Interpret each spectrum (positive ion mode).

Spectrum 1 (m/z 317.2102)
{"mz": [147.1170, 149.0963, 153.9371, 253.1958, 253.8631, 256.2144, 271.2062, 271.8724, 299.1991, 317.2106], "RelativeIntensity": [25, 26, 12, 24, 27, 34, 52, 25, 15, 100], "ann": ["", "C10H13O+", "", "C19H25+ loss of CH2O2 + H2O", "", "", "C19H27O+ loss of CH2O2", "", "", "C20H29O3+ (precursor)"]}
-> Ion formula C20H29O3+; adduct and structure open. Retention time: 6.4 min.

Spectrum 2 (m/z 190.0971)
{"mz": [66.0341, 84.0446, 107.0605, 120.9487, 121.9739, 122.9645, 123.9726, 125.0709, 148.0867, 190.0972], "RelativeIntensity": [12, 28, 50, 12, 16, 15, 40, 58, 11, 100], "ann": ["C4H4N+", "C4H6NO+", "C6H7N2+ loss of C4H5NO", "", "", "", "", "C6H9N2O+ loss of C4H3N", "C8H10N3+ loss of C2H2O", "C10H12N3O+ (precursor)"]}
-> Likely formula C10H11N3O ([M+H]+, ion C10H12N3O+). Retention time: 6.5 min.
Candidates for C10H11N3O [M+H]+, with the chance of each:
Cc1cc(C)n2c(=O)cc(C)nc2n1 (in silico) (20%)
something else (80%)

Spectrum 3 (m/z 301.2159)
{"mz": [89.0600, 109.1013, 123.1167, 133.1011, 147.1171, 173.1328, 194.0115, 199.1481, 255.2102, 301.2155], "RelativeIntensity": [34, 38, 14, 61, 18, 49, 14, 19, 70, 100], "ann": ["", "C8H13+", "C9H15+", "", "", "C13H17+", "", "C15H19+", "C19H27+ loss of CH2O2", "C20H29O2+ (precursor)"]}
-> Ion formula C20H29O2+; adduct and structure open. Retention time: 6.5 min.

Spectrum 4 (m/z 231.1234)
{"mz": [83.0605, 107.0607, 121.9729, 123.9724, 148.0869, 149.0712, 150.0664, 165.9621, 167.9623, 231.1241], "RelativeIntensity": [6, 11, 9, 6, 12, 8, 19, 9, 7, 100], "ann": ["C4H7N2+", "C6H7N2+", "", "", "C8H10N3+ loss of C4H5NO", "C8H9N2O+ loss of C4H6N2", "C7H8N3O+ loss of C5H7N", "", "", "C12H15N4O+ (precursor)"]}
-> Likely formula C12H14N4O ([M+H]+, ion C12H15N4O+). Retention time: 6.5 min.
Candidates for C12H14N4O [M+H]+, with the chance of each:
Cc1cc(-n2c(C)nc(C)cc2=O)nc(C)n1 (in silico) (6%)
Cc1cc(N2N=C(C3CC3)CC2=O)nc(C)n1 (4%)
something else (90%)

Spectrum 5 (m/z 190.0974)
{"mz": [66.0341, 84.0445, 107.0604, 120.9649, 121.9725, 122.9643, 123.9722, 125.0710, 148.0869, 190.0973], "RelativeIntensity": [8, 26, 51, 8, 11, 11, 17, 52, 12, 100], "ann": ["C4H4N+", "C4H6NO+", "C6H7N2+ loss of C4H5NO", "", "", "", "", "C6H9N2O+ loss of C4H3N", "C8H10N3+ loss of C2H2O", "C10H12N3O+ (precursor)"]}
-> Likely formula C10H11N3O ([M+H]+, ion C10H12N3O+). Retention time: 6.6 min.
Candidates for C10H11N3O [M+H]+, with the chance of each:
Cc1cc(C)n2c(=O)cc(C)nc2n1 (in silico) (20%)
something else (80%)

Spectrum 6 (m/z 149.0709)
{"mz": [68.0498, 84.0445, 121.0766, 122.0705, 149.0710], "RelativeIntensity": [19, 4, 5, 5, 100], "ann": ["C4H6N+ loss of C4H3NO", "C4H6NO+ loss of C4H3N", "C7H9N2+ loss of CO", "", "C8H9N2O+ (precursor)"]}
-> Likely formula C8H8N2O ([M+H]+, ion C8H9N2O+). Retention time: 6.7 min.
Candidates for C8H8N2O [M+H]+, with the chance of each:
5-methyl-2-pyrrol-1-yl-1,3-oxazole, Cc1cnc(-n2cccc2)o1 (14%)
3-(4-methylpyrimidin-2-yl)prop-2-yn-1-ol, Cc1ccnc(C#CCO)n1 (6%)
2-(2-cyclopropyl-1,3-oxazol-5-yl)acetonitrile, N#CCc1cnc(C2CC2)o1 (3%)
something else (77%)

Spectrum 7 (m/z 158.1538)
{"mz": [57.0704, 60.0449, 87.0911, 99.0804, 99.0921, 100.0756, 102.0915, 117.9592, 135.9701, 158.1541], "RelativeIntensity": [6, 7, 4, 20, 4, 30, 46, 4, 4, 100], "ann": ["C4H9+", "C2H6NO+ loss of C7H14", "", "C6H11O+ loss of C3H9N", "", "C5H10NO+ loss of C4H10", "C5H12NO+ loss of C4H8", "", "", "C9H20NO+ (precursor)"]}
-> Likely formula C9H19NO ([M+H]+, ion C9H20NO+). Retention time: 6.7 min.
Candidates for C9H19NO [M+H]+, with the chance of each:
N,N-dibutylformamide, CCCCN(C=O)CCCC (8%)
N-heptylacetamide, CCCCCCCNC(C)=O (5%)
3-methyl-N-propylpentanamide, CCCNC(=O)CC(C)CC (5%)
something else (82%)

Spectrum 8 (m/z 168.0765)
{"mz": [59.0609, 89.0596, 104.9516, 125.0822, 126.0663, 127.0502, 127.0616, 127.9674, 150.0663, 168.0769], "RelativeIntensity": [5, 5, 4, 16, 35, 4, 5, 4, 100, 75], "ann": ["C2H7N2+", "", "", "", "C5H8N3O+ loss of C2H2O", "C5H7N2O2+ loss of C2H3N", "", "", "C7H8N3O+ loss of H2O", "C7H10N3O2+ (precursor)"]}
-> Likely formula C7H9N3O2 ([M+H]+, ion C7H10N3O2+). Retention time: 6.7 min.
Candidates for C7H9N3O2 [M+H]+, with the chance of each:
N-(6-methoxypyrimidin-4-yl)acetamide, COc1cc(NC(C)=O)ncn1 (6%)
CC(=O)c1c(N)nc(C)[nH]c1=O (in silico) (4%)
N-(2-methyl-6-oxo-1H-pyrimidin-4-yl)acetamide, CC(=O)Nc1cc(=O)[nH]c(C)n1 (in silico) (3%)
something else (87%)

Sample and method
Source given for the study: environmental samples
MS platform: Q Exactive
Preparation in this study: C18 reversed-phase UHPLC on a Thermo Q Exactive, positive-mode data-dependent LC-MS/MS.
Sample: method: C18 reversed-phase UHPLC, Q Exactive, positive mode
Data set: EMP 500 Metabolomics
